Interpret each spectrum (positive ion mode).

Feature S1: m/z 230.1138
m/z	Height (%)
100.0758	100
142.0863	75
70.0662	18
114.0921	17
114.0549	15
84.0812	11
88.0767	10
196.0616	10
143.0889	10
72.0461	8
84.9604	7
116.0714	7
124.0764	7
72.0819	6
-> Composition C9H16N3O4+; not identified further. Confidence 0.91. tR 20 s.
Peaks:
- 84.0812 = C5H10N+
- 88.0767 = C4H10NO+
- 100.0758 = C5H10NO+
- 114.0549 = C5H8NO2+
- 114.0921 = C6H12NO+
- 116.0714 = C5H10NO2+
- 124.0764 = C7H10NO+
- 142.0863 = C7H12NO2+

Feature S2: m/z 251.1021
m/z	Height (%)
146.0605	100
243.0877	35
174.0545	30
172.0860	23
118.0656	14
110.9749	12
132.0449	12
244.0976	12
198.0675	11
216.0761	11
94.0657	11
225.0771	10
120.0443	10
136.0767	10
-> C12H15N2O4+; most likely C12H14N2O4 as [M+H]+. No structure assigned. Likely class: Organooxygen compounds. Confidence 0.98. tR 178 s.
Peaks:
- 94.0657 = C6H8N+
- 118.0656 = C8H8N+
- 120.0443 = C7H6NO+
- 132.0449 = C8H6NO+
- 136.0767 = C8H10NO+
- 146.0605 = C9H8NO+
- 174.0545 = C10H8NO2+
Structure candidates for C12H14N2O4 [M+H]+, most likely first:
- 2-acetamido-4-(2-aminophenyl)-4-oxobutanoic acid, CC(=O)NC(CC(=O)c1ccccc1N)C(=O)O (0.18)
- 4-(2-acetamidophenyl)-2-amino-4-oxobutanoic acid, CC(=O)Nc1ccccc1C(=O)CC(N)C(=O)O (0.04)
- none of these (0.78)

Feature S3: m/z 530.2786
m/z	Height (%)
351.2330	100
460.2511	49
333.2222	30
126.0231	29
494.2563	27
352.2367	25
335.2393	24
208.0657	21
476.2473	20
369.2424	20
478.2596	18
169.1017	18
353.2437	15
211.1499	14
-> Composition C26H44NO8S+; not identified further. Likely class: Steroids and steroid derivatives. Confidence 0.96. tR 248 s.
Peaks:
- 169.1017 = C13H13+
- 333.2222 = C24H29O+
- 335.2393 = C21H35OS+
- 351.2330 = C24H31O2+
- 369.2424 = C24H33O3+
- 476.2473 = C26H38NO5S+
- 494.2563 = C26H40NO6S+
Structure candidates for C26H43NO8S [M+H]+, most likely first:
- CC(C=CC(=O)NCCS(=O)(=O)O)C1CCC2C3C(O)C(O)C4CC(O)CCC4(C)C3CC(O)C12C (0.12)
- CC(CCC(=O)NCCS(=O)(=O)O)C1CCC2C3C(OO)C=C4CC(O)CCC4(C)C3CC(O)C12C (in silico) (0.03)
- none of these (0.85)

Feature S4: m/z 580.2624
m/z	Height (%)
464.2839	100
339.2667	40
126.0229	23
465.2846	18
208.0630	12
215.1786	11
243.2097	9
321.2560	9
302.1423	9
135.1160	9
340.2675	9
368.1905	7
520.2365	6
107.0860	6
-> [M+H]+ of C26H45NO9S2: taurodeoxycholic acid 3-sulfate, CC(CCC(=O)NCCS(=O)(=O)O)C1CCC2C3CCC4CC(OS(=O)(=O)O)CCC4(C)C3CC(O)C12C, or an isomer much like it. Likely class: Steroids and steroid derivatives. Confidence 0.92. tR 265 s.
Peaks:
- 107.0860 = C8H11+
- 126.0229 = C2H8NO3S+
- 135.1160 = C10H15+
- 208.0630 = C7H14NO4S+
- 215.1786 = C16H23+
- 302.1423 = C14H24NO4S+
- 368.1905 = C15H30NO9+
- 464.2839 = C22H42NO9+
Structure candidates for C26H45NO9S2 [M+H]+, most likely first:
- taurodeoxycholic acid 3-sulfate, CC(CCC(=O)NCCS(=O)(=O)O)C1CCC2C3CCC4CC(OS(=O)(=O)O)CCC4(C)C3CC(O)C12C (0.35)
- Taurochenodeoxycholic acid 3-sulfate, CC(CCC(=O)NCCS(=O)(=O)O)C1CCC2C3C(O)CC4CC(OS(=O)(=O)O)CCC4(C)C3CCC12C (0.03)
- none of these (0.62)

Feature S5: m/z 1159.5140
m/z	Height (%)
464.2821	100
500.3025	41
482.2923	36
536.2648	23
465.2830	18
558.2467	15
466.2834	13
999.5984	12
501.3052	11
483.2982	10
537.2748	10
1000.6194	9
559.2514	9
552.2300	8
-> Formula only (level 4): ion ; adduct uncertain. tR 268 s.

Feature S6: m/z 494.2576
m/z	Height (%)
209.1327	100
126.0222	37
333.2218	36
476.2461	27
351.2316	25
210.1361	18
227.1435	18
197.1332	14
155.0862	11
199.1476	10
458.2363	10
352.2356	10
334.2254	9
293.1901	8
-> Composition C26H40NO6S+; not identified further. Likely class: Steroids and steroid derivatives. Confidence 0.97. tR 270 s.
Peaks:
- 126.0222 = C2H8NO3S+
- 155.0862 = C12H11+
- 197.1332 = C15H17+
- 199.1476 = C15H19+
- 209.1327 = C16H17+
- 227.1435 = C16H19O+
- 293.1901 = C21H25O+
- 333.2218 = C24H29O+
- 351.2316 = C24H31O2+
- 458.2363 = C26H36NO4S+
- 476.2461 = C26H38NO5S+
Structure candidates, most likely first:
- CC(CCC(=O)NCCS(=O)(=O)O)C1CCC2C3C(O)CC4=CC(=O)CCC4(C)C3CC(O)C12C as [M+H-H2O]+ (in silico) (0.12)
- CC(CCC(=O)NCCS(=O)(=O)O)C1CCC2C3C=CC4=CC(=O)CCC4(C)C3CC(O)C12C as [M+H]+ (in silico) (0.09)
- none of these (0.79)

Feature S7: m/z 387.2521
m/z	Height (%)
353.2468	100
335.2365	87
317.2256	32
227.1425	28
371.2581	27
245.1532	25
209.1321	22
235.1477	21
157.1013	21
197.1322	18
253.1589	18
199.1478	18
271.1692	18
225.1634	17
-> Level 3: related to the [M+H-2H2O]+ ion of 3alpha,6beta,7beta,12alpha-Tetrahydroxy-5beta-cholan-24-oic Acid, CC(CCC(=O)O)C1CCC2C3C(O)C(O)C4CC(O)CCC4(C)C3CC(O)C12C, with -H2 (-2.0157 Da). (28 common, 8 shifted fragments) That gives C24H35O4+. Treat the relationship as a lead only. tR 297 s.
Peaks:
- 157.1013 = C12H13+
- 197.1322 = C15H17+
- 199.1478 = C15H19+
- 209.1321 = C16H17+
- 225.1634 = C17H21+
- 227.1425 = C16H19O+
- 245.1532 = C16H21O2+

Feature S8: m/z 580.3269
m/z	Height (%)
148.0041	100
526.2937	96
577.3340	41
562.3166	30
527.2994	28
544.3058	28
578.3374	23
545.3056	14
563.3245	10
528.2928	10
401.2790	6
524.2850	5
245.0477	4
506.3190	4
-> C29H51NNaO7S+; most likely C29H51NO7S as [M+Na]+. No structure assigned. Likely class: Steroids and steroid derivatives. Confidence 0.96. tR 313 s.
Peaks:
- 148.0041 = C2H7NNaO3S+
- 562.3166 = C29H49NNaO6S+
- 563.3245 = C29H50NNaO6S+•
Structure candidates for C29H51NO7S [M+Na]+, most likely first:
- CC(CCCC(C)C1CCC2C3C(O)CC4CC(O)CCC4(C)C3CC(O)C12C)C(=O)NCCS(=O)(=O)O (0.30)
- none of these (0.70)

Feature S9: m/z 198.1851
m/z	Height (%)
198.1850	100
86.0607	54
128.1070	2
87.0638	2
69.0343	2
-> C12H24NO+; most likely C12H23NO as [M+H]+. No structure assigned. Confidence 0.99. tR 350 s.
Peaks:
- 86.0607 = C4H8NO+
- 128.1070 = C7H14NO+
- 198.1850 = C12H24NO+ precursor
Structure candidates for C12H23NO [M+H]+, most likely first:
- N-Octyl-2-pyrrolidone, CCCCCCCCN1CCCC1=O (0.24)
- none of these (0.76)

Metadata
Organism or sample type: Acinonyx jubatus
Acquired on: maXis
Run details: time: day 15 of diet change; material: feces; health: healthy
Data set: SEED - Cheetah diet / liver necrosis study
